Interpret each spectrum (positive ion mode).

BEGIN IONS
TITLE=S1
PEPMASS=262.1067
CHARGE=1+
91.054 109 C7H7+
113.060 110 C6H9O2+
156.081 48 C11H10N+
166.078 32
174.091 47 C11H12NO+ loss of C3H4O3
175.039 47 C10H7O3+ loss of C4H9NO
181.125 42
191.107 50 C12H15O2+ loss of C2HNO2
198.095 33
199.115 35
216.102 999 C13H14NO2+ loss of CH2O2
217.105 176
227.128 75
243.101 79
END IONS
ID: C14H16NO4+; most likely C14H15NO4 as [M+H]+. No structure assigned. RT = 3.0 min

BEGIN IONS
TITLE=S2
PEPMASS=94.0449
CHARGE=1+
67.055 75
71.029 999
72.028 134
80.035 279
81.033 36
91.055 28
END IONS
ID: No confident match or formula. RT = 3.1 min

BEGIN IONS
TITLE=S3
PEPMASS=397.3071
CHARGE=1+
70.065 503 C4H8N+
72.081 824 C4H10N+
81.070 280 C6H9+
84.081 389 C5H10N+
86.097 859 C5H12N+
116.071 376 C5H10NO2+
118.032 192
120.081 210 C8H10N+
293.137 190
344.258 298 C22H34NO2+ loss of 2 H2O + NH3
361.285 516 C22H37N2O2+ loss of 2 H2O
379.295 999 C22H39N2O3+ loss of H2O
380.300 251
397.312 747
END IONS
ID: C22H41N2O4+; most likely C22H40N2O4 as [M+H]+. No structure assigned. RT = 3.1 min

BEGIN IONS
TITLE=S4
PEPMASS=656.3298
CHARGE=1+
84.044 66 C4H6NO+
86.096 391 C5H12N+
120.081 999 C8H10N+
121.084 86
166.086 79 C9H12NO2+
186.091 72 C12H12NO+
187.144 561 C9H19N2O2+
213.087 95 C9H13N2O4+
215.139 291 C10H19N2O3+
249.123 353 C13H17N2O3+
277.118 398 C14H17N2O4+
278.121 66
360.155 233 C18H22N3O5+
378.166 196 C18H24N3O6+
END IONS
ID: C33H46N5O9+; most likely C33H45N5O9 as [M+H]+. No structure assigned. RT = 3.1 min.
Chance of each structure for C33H45N5O9 [M+H]+: CCC(C)C(NC(=O)C(NC(=O)C(CCC(=O)O)NC(=O)C(N)Cc1ccccc1)C(C)O)C(=O)NC(Cc1ccccc1)C(=O)O (in silico) 0.07; CC(C)CC(NC(=O)C(NC(=O)C(CCC(=O)O)NC(=O)C(N)Cc1ccccc1)C(C)O)C(=O)NC(Cc1ccccc1)C(=O)O (in silico) 0.06; something else 0.87

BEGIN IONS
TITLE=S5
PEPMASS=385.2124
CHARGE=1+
70.065 64 C4H8N+
72.081 455 C4H10N+
84.081 59 C5H10N+
86.096 216 C5H12N+
116.071 51 C5H10NO2+
121.065 149 C8H9O+
138.092 55 C8H12NO+
140.107 78 C8H14NO+
149.060 248 C9H9O2+
220.133 999 C13H18NO2+
221.137 154
237.160 747 C13H21N2O2+
238.163 102
385.213 328 C22H29N2O4+ precursor
END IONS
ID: Ion formula C22H29N2O4+; adduct and structure open. RT = 3.1 min

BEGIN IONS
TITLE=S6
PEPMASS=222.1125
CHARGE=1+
67.055 93 C5H7+
82.065 468 C5H8N+
94.065 217 C6H8N+
95.049 102 C6H7O+
95.085 95 C7H11+
110.060 481 C6H8NO+
113.060 160 C6H9O2+
138.055 999 C7H8NO2+ loss of C5H8O
139.059 83
148.112 351 C10H14N+ loss of C2H2O3
155.975 100
194.118 822 C11H16NO2+ loss of CO
195.121 112
222.113 133 C12H16NO3+ precursor
END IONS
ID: Ion formula C12H16NO3+; adduct and structure open. RT = 3.1 min

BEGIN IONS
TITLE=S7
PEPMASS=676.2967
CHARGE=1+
70.065 58 C4H8N+
86.096 84 C5H12N+
102.055 50 C4H8NO2+
120.081 999 C8H10N+
121.084 75
166.086 92 C9H12NO2+
207.113 387 C11H15N2O2+
208.116 55
235.108 173 C12H15N2O3+
249.123 210 C13H17N2O3+
277.118 208 C14H17N2O4+
313.154 60 C18H21N2O3+
346.139 102 C17H20N3O5+
364.150 81 C17H22N3O6+
END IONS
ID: C35H42N5O9+; most likely C35H41N5O9 as [M+H]+. No structure assigned. Likely class: Carboxylic acids and derivatives. RT = 3.2 min.
Chance of each structure for C35H41N5O9 [M+H]+: NC(Cc1ccccc1)C(=O)NC(CCC(=O)O)C(=O)NC(CO)C(=O)NC(Cc1ccccc1)C(=O)NC(Cc1ccccc1)C(=O)O (in silico) 0.19; NC(CO)C(=O)NC(Cc1ccccc1)C(=O)NC(CCC(=O)O)C(=O)NC(Cc1ccccc1)C(=O)NC(Cc1ccccc1)C(=O)O (in silico) 0.03; something else 0.78

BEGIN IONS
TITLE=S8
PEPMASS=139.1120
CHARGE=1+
55.055 107 C4H7+ loss of C5H8O
56.965 81
69.070 999 C5H9+ loss of C4H6O
70.074 62
81.070 72 C6H9+ loss of C3H6O
83.049 33
93.070 64 C7H9+ loss of C2H6O
95.085 57 C7H11+ loss of C2H4O
97.065 62 C6H9O+ loss of C3H6
111.117 53 C8H15+ loss of CO
116.967 42
116.974 62
121.101 65
139.112 157 C9H15O+ precursor
END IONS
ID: Ion formula C9H15O+; adduct and structure open. RT = 3.2 min

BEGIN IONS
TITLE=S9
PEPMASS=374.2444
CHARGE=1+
70.065 86 C4H8N+
81.070 38
86.096 48 C5H12N+
95.086 39
109.101 34
110.071 171 C5H8N3+
116.071 43 C5H10NO2+
121.101 34
156.077 799 C6H10N3O2+
157.081 53
216.123 33
219.174 999 C15H23O+
220.178 186
374.245 90 C21H32N3O3+ precursor
END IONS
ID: C21H32N3O3+; most likely C21H31N3O3 as [M+H]+. No structure assigned. RT = 3.2 min.
Chance of each structure for C21H31N3O3 [M+H]+: CC(C)(C)c1cc(CNC(Cc2cnc[nH]2)C(=O)O)cc(C(C)(C)C)c1O (in silico) 0.20; something else 0.80

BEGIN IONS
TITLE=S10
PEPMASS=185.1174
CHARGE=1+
55.055 113 C4H7+
69.070 999 C5H9+
81.070 91 C6H9+
84.044 91
84.960 78
85.028 120 C4H5O2+
88.022 128
111.117 191 C8H15+ loss of C2H2O3
121.101 76
126.055 251
139.112 93 C9H15O+ loss of CH2O2
163.115 81
163.940 81
181.951 71
END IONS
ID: Ion formula C10H17O3+; adduct and structure open. RT = 3.2 min

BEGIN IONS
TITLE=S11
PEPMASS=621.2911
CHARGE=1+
140.071 537 C7H10NO2+
148.076 601 C9H10NO+
164.071 603 C9H10NO2+
166.086 835 C9H12NO2+
287.138 477 C16H19N2O3+
297.122 292 C17H17N2O3+
311.138 999 C18H19N2O3+
312.144 391
313.153 524
337.118 406 C19H17N2O4+
338.124 272 C16H20NO7+
339.133 498 C19H19N2O4+
436.223 420 C25H30N3O4+
452.218 496 C25H30N3O5+
END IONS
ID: C33H41N4O8+; most likely C33H40N4O8 as [M+H]+. No structure assigned. RT = 3.2 min

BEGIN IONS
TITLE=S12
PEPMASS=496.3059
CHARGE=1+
60.081 22
86.096 130 C5H12N+
104.107 167 C5H14NO+
125.000 46 C2H6O4P+
126.022 79
184.074 999 C5H15NO4P+
185.077 58
478.296 25
END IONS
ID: Lipid PC 15:0 (C23H46NO8P, [M+H]+); chains and positions are not fixed. RT = 3.3 min

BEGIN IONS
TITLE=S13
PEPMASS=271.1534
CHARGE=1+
105.070 117 C8H9+
107.086 116 C8H11+
121.101 84
123.117 175 C9H15+
147.117 629 C11H15+
148.120 96
165.128 999 C11H17O+
166.131 140
183.138 204 C11H19O2+ loss of C3H4O3
193.123 163 C12H17O2+ loss of C2H6O3
217.122 119 C14H17O2+ loss of 3 H2O
229.143 410 C12H21O4+ loss of C2H2O
235.133 152 C14H19O3+ loss of 2 H2O
253.143 240 C14H21O4+ loss of H2O
END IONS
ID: C14H23O5+; most likely C14H22O5 as [M+H]+. No structure assigned. RT = 3.3 min

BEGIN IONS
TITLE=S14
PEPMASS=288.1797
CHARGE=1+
81.070 155 C6H9+
93.070 147 C7H9+
105.070 127 C8H9+
107.086 151 C8H11+
123.117 167 C9H15+
147.117 670 C11H15+
165.127 999 C11H17O+
166.131 136
183.138 242 C11H19O2+
193.123 221 C12H17O2+ loss of C2H9NO3
217.122 164 C14H17O2+ loss of H9NO3
229.144 496 C12H21O4+ loss of C2H5NO
235.133 242 C14H19O3+ loss of 2 H2O + NH3
253.143 277 C14H21O4+ loss of H2O + NH3
END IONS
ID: C14H26NO5+; most likely C14H22O5 as [M+NH4]+. No structure assigned. RT = 3.3 min

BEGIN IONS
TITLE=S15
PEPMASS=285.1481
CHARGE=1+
81.070 37
86.096 73
95.085 37
107.049 999 C7H7O+
108.053 89
121.065 113 C8H9O+
128.107 91
133.065 334 C9H9O+
135.081 57 C9H11O+
147.081 195 C10H11O+
159.080 196 C11H11O+
173.096 49 C12H13O+
267.137 76 C18H19O2+ loss of H2O
270.052 58
END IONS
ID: Ion formula C18H21O3+; adduct and structure open. RT = 3.3 min

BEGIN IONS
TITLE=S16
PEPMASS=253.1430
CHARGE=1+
81.070 99 C6H9+
105.070 172 C8H9+
107.086 151 C8H11+
119.086 77 C9H11+
121.101 138
123.117 259 C9H15+
147.117 824 C11H15+
148.120 109
165.127 999 C11H17O+ loss of C3H4O3
166.131 143
183.138 144 C11H19O2+ loss of C3H2O2
193.123 132 C12H17O2+ loss of C2H4O2
229.143 160
235.133 73 C14H19O3+ loss of H2O
END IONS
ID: Ion formula C14H21O4+; adduct and structure open. May be an in-source fragment of S13. RT = 3.3 min

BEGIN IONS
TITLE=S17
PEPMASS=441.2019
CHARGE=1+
72.081 22
145.029 210 C9H5O2+
146.032 21
177.055 999 C10H9O3+ feruloyl acylium
178.058 118
248.128 36 C14H18NO3+ (*CCCCNC(=O)C=Cc1ccc(O)c(OC)c1)
265.154 261 C14H21N2O3+ (*NCCCCNC(=O)C=Cc1ccc(O)c(OC)c1)
266.158 47
END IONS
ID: C24H28N2O6, seen as [M+H]+. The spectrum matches Diferuloyl putrescine, COc1cc(C=CC(=O)NCCCCNC(=O)C=Cc2ccc(O)c(OC)c2)ccc1O (MSI level 2). RT = 3.3 min

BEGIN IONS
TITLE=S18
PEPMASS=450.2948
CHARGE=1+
70.065 75 C4H8N+
81.070 74 C6H9+
86.097 129 C5H12N+
95.060 87 C5H7N2+
95.086 55 C7H11+
110.071 804 C5H8N3+
112.087 73 C5H10N3+
136.062 66
156.077 606 C6H10N3O2+
226.036 54
404.291 198 C23H38N3O3+ loss of CH2O2
405.293 65
406.307 55 C23H40N3O3+ loss of CO2
450.296 999 C24H40N3O5+ precursor
END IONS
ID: Ion formula probably C24H40N3O5+. RT = 3.4 min

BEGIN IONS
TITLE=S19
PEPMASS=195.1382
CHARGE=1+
57.070 169 C4H9+
69.070 115 C5H9+
79.054 646 C6H7+
81.070 133 C6H9+
83.049 187 C5H7O+
93.070 637 C7H9+
107.086 277 C8H11+ loss of C4H8O2
125.060 304 C7H9O2+ loss of C5H10
133.101 137 C10H13+ loss of C2H6O2
135.117 999 C10H15+ loss of C2H4O2
136.120 154
139.076 145 C8H11O2+ loss of C4H8
149.133 116 C11H17+ loss of CH2O2
177.055 108
END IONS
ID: Ion formula C12H19O2+; adduct and structure open. RT = 3.4 min

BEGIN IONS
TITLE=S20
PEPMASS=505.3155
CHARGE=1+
70.065 374 C4H8N+
81.070 326 C6H9+
86.097 999 C5H12N+
95.086 369 C7H11+
107.086 405
119.086 352
120.081 583
133.101 426
145.101 455
159.117 535 C12H15+
161.132 377 C12H17+
171.117 311
173.133 580
185.133 334
END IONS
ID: Best formula C28H39F3N4O as [M+H]+; not identified further. RT = 3.4 min

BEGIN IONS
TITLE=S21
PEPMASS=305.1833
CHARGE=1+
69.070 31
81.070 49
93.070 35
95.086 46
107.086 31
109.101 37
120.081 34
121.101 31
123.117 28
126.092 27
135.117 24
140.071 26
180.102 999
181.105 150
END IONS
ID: No confident match or formula. RT = 3.4 min

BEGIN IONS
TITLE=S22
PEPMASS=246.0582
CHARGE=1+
145.065 28 C10H9O+
159.080 42 C11H11O+ loss of C2HNOS
173.084 38
176.053 42 C10H10NS+ loss of C3H2O2
186.092 29 C12H12NO+ loss of COS
201.037 29 C12H9OS+ loss of CH3NO
203.054 27 C12H11OS+ loss of HNCO
204.048 175 C11H10NOS+ loss of C2H2O
205.051 27
212.071 258 C13H10NO2+ loss of H2S
213.077 78
228.048 197 C13H10NOS+ loss of H2O
229.051 39
246.058 999 C13H12NO2S+ precursor
END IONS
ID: C13H12NO2S+; most likely C13H11NO2S as [M+H]+. No structure assigned. RT = 3.5 min

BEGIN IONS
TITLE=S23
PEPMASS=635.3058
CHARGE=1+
70.065 297 C4H8N+
86.097 800 C5H12N+
89.060 270
120.081 330 C8H10N+
166.086 531 C9H12NO2+
211.145 334 C11H19N2O2+
297.123 553 C17H17N2O3+
337.118 999 C19H17N2O4+
338.124 490
339.134 912 C19H19N2O4+
371.161 379 C20H23N2O5+
462.202 586 C26H28N3O5+
478.198 272 C26H28N3O6+
603.281 351 C33H39N4O7+ loss of CH4O
END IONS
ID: C34H43N4O8+; most likely C34H42N4O8 as [M+H]+. No structure assigned. Likely class: Tetrapyrroles and derivatives. RT = 3.5 min.
Chance of each structure for C34H42N4O8 [M+H]+: CCC1=C(C)C(Cc2[nH]c(C3c4[nH]c(CC5NC(=O)C(C)=C5CCO)c(C)c4C(=O)C3C(=O)OC)c(CCC(=O)O)c2C)NC1=O (in silico) 0.12; something else 0.88

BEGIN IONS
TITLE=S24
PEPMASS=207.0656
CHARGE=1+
91.054 99 C7H7+
99.044 79 C5H7O2+
117.034 69 C8H5O+ loss of C3H6O3
119.049 197 C8H7O+ loss of C3H4O3
145.029 602 C9H5O2+ loss of C2H6O2
147.044 187 C9H7O2+ loss of C2H4O2
149.060 77 C9H9O2+ loss of C2H2O2
161.096 47
162.055 43
163.039 35
175.039 271 C10H7O3+ loss of CH4O
176.043 31
177.055 999 C10H9O3+ loss of CH2O
207.065 108 C11H11O4+ precursor
END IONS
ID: Ion formula C11H11O4+; adduct and structure open. May be an in-source fragment. RT = 3.5 min

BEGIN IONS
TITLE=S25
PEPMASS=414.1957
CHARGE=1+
69.070 69 C5H9+
81.070 76 C6H9+
86.096 127 C5H12N+
109.101 69 C8H13+
123.117 87 C9H15+
126.022 462 C2H8NO3S+
139.112 78 C9H15O+
151.075 999 C9H11O2+
152.079 112
163.075 96 C10H11O2+
191.107 205 C12H15O2+
264.126 227 C11H22NO4S+
276.126 151 C12H22NO4S+
289.185 75 C15H29O3S+
END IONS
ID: C20H32NO6S+; most likely C20H31NO6S as [M+H]+. No structure assigned. RT = 3.5 min.
Chance of each structure for C20H31NO6S [M+H]+: Cc1c(O)cc2c(c1C)OC(C)(CCCC(C)C(=O)NCCS(=O)(=O)O)CC2 (in silico) 0.21; something else 0.79

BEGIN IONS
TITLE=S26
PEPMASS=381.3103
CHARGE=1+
67.055 61 C5H7+
72.081 999 C4H10N+
81.070 86 C6H9+
89.107 692 C4H13N2+
95.086 105 C7H11+
98.060 89 C5H8NO+
109.101 74 C8H13+
120.081 104 C8H10N+
229.195 90
257.190 58
292.227 65 C18H30NO2+ loss of C4H11NO
346.274 143 C22H36NO2+ loss of H2O + NH3
363.300 387 C22H39N2O2+ loss of H2O
364.306 114
END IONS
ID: C22H41N2O3+; most likely C22H40N2O3 as [M+H]+. No structure assigned. RT = 3.6 min.
Chance of each structure for C22H40N2O3 [M+H]+: CCCCCC(O)C=CC1CCC(=O)C1CCCCC(=O)NCCCCN (in silico) 0.11; something else 0.89

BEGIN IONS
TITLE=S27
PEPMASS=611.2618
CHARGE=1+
70.065 223 C4H8N+
72.081 157 C4H10N+
86.096 424 C5H12N+
120.081 189 C8H10N+
126.022 665 C2H8NO3S+
208.064 174 C7H14NO4S+
229.162 172 C13H25OS+
243.174 144 C17H23O+
335.237 322
353.247 444
478.262 999
479.266 337
496.272 245
514.282 160 C26H44NO7S+ loss of H3NO3S
END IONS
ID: C26H47N2O10S2+; most likely C26H43NO10S2 as [M+NH4]+. No structure assigned. RT = 3.6 min.
Chance of each structure for C26H43NO10S2 [M+NH4]+: Taurocholenate sulfate, CC(C=CC(=O)NCCS(=O)(=O)O)C1CCC2C3C(O)CC4CC(OS(=O)(=O)O)CCC4(C)C3CC(O)C12C 0.10; CC(CCC(=O)NCCS(=O)(=O)O)C1CCC2C3C(OS(=O)(=O)O)CC4CC(=O)CCC4(C)C3CC(O)C12C (in silico) 0.07; CC(CCC(=O)NCCS(=O)(=O)O)C1CCC2C3C(O)CC4CC(=O)CCC4(C)C3CC(OS(=O)(=O)O)C12C (in silico) 0.04; something else 0.79

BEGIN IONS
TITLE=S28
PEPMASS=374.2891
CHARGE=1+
81.070 895 C6H9+
86.096 533
93.070 676 C7H9+
95.049 832 C6H7O+
95.085 999 C7H11+
107.085 805 C8H11+
109.065 531 C7H9O+
109.101 757 C8H13+
121.101 589
133.102 511 C10H13+
135.117 701 C10H15+
147.117 505 C11H15+
159.119 457
355.263 476
END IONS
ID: Ion formula probably C20H40NO5+. RT = 3.7 min

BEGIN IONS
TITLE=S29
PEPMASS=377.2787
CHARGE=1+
70.065 163 C4H8N+
72.081 668 C4H10N+
79.054 153 C6H7+
81.070 194 C6H9+
93.070 182 C7H9+
95.086 168 C7H11+
107.086 197 C8H11+
109.101 173 C8H13+
121.101 289
243.174 156 C17H23O+
342.242 389 C22H32NO2+ loss of H2O + NH3
359.269 999 C22H35N2O2+ loss of H2O
360.273 315
377.279 431 C22H37N2O3+ precursor
END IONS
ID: C22H37N2O3+; most likely C22H36N2O3 as [M+H]+. No structure assigned. RT = 3.7 min

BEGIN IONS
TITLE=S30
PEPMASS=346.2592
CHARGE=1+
67.055 299 C5H7+
81.070 483 C6H9+
93.070 392 C7H9+
95.085 451 C7H11+
107.049 286 C7H7O+
107.086 383 C8H11+
109.101 403 C8H13+
119.086 313 C9H11+
121.101 390
133.101 322 C10H13+
173.119 469
195.138 314
275.200 999 C18H27O2+ loss of H9NO3
293.210 470 C18H29O3+ loss of 2 H2O + NH3
END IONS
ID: Ion formula C18H36NO5+; adduct and structure open. RT = 3.7 min

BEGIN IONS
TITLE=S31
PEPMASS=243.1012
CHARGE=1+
105.070 114 C8H9+
107.049 588 C7H7O+ hydroxybenzyl
108.052 56
121.065 20 C8H9O+
123.044 982 C7H7O2+
124.047 87
133.065 999 C9H9O+
134.068 115
137.060 31 C8H9O2+
149.060 49 C9H9O2+ (*C1COc2cc(O)ccc2C1)
202.032 30
216.048 177
243.101 88 C15H15O3+ precursor
END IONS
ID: [M+H]+, C15H14O3, Oc1ccc(C2COc3cc(O)ccc3C2)cc1, Equol [level 2] Isomers are not excluded. RT = 3.7 min

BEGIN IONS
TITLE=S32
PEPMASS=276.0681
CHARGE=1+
200.029 764
201.034 149
202.009 171
202.032 248
216.024 208
216.048 274 C12H10NOS+ loss of C2H4O2
217.032 999 C12H9O2S+ loss of C2H5NO
218.037 262
231.047 767 C13H11O2S+ loss of CH3NO
232.050 146
244.042 717 C13H10NO2S+ loss of CH4O
245.047 167
259.042 303 C14H11O3S+ loss of NH3
276.068 465 C14H14NO3S+ precursor
END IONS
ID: Ion formula C14H14NO3S+; adduct and structure open. RT = 3.7 min

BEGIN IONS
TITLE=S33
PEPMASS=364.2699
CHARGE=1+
81.070 132 C6H9+
95.086 108 C7H11+
109.101 106 C8H13+
121.101 126
133.101 100 C10H13+
147.117 89 C11H15+
153.093 81
167.107 77 C10H15O2+
257.190 103
275.200 539 C18H27O2+ loss of H11NO4
276.204 109
293.210 999 C18H29O3+ loss of H9NO3
294.214 248
311.221 293 C18H31O4+ loss of 2 H2O + NH3
END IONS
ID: C18H38NO6+; most likely C18H34O6 as [M+NH4]+. No structure assigned. RT = 3.8 min.
Chance of each structure for C18H34O6 [M+NH4]+: Phloionic acid, O=C(O)CCCCCCCC(O)C(O)CCCCCCCC(=O)O 0.46; something else 0.54

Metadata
Organism or sample type: Mus musculus
Instrument: Q-Exactive
Preparation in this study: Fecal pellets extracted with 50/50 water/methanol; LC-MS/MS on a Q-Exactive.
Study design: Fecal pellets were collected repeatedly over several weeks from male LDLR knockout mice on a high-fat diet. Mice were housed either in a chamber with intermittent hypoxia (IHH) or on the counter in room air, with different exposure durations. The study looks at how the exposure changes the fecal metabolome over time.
Run details: material: feces; time: collection 1; medium: high-fat diet; latitude and longitude as deposited: 32.84 N, 117.26 W; cage: 4; treatment: room air control; dose: 8 weeks; extract: 50/50 water/methanol; genotype: LDLR knockout; setting: On counter
Title: Mouse Fecal Metabolites
